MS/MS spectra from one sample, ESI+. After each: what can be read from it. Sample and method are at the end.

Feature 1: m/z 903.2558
over 30% | 177.055 [C10H9O3+]	287.055 [C15H11O6+]
10 to 30% | 85.029 [C4H5O2+]	145.029 [C9H5O2+]
up to 10% | 69.034	71.050 [C4H7O+]	97.029 [C5H5O2+]	117.034 [C8H5O+]	339.108 [C16H19O8+]
Annotation: The ion is C42H47O22+. Class: Flavonoids. Collision energy 27.5.

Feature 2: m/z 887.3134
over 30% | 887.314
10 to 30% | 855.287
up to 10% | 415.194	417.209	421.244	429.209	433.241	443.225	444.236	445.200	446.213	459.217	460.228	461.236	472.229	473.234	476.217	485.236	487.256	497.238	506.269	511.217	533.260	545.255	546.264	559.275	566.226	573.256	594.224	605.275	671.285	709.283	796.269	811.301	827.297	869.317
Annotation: Not annotated. Collision energy 27.5.

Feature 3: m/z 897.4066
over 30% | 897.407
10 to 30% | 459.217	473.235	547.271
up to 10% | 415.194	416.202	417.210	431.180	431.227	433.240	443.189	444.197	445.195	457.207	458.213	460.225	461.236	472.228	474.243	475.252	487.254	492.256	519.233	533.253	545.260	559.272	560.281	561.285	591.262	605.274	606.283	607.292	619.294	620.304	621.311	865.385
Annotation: Unassigned. Collision energy 27.5.

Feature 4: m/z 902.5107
over 30% | 67.055 [C5H7+]	79.055 [C6H7+]	81.071 [C6H9+]	93.070 [C7H9+]	95.086 [C7H11+]	283.154 [C15H23O5+]	335.258 [C21H35O3+]	543.368 [C33H51O6+]
10 to 30% | 69.071 [C5H9+]	81.034 [C5H5O+]	83.086 [C6H11+]	85.029 [C4H5O2+]	91.040 [C3H7O3+]	91.055 [C7H7+]	97.029 [C5H5O2+]	105.070 [C8H9+]	107.086 [C8H11+]	109.102 [C8H13+]	117.070 [C9H9+]	119.086 [C9H11+]	121.101 [C9H13+]	131.086 [C10H11+]	135.117 [C10H15+]	145.101 [C11H13+]	163.112 [C11H15O+]	261.221 [C18H29O+]
up to 10% | 83.013 [C4H3O2+]	83.050 [C5H7O+]	95.050 [C6H7O+]	107.050 [C7H7O+]	123.081 [C8H11O+]	133.101 [C10H13+]	149.133 [C11H17+]	209.117 [C12H17O3+]	227.128 [C12H19O4+]	525.358 [C33H49O5+]
Annotation: Ion C45H76NO17+, likely [M+NH4]+ of C45H72O17; structure open. Collision energy 27.5.
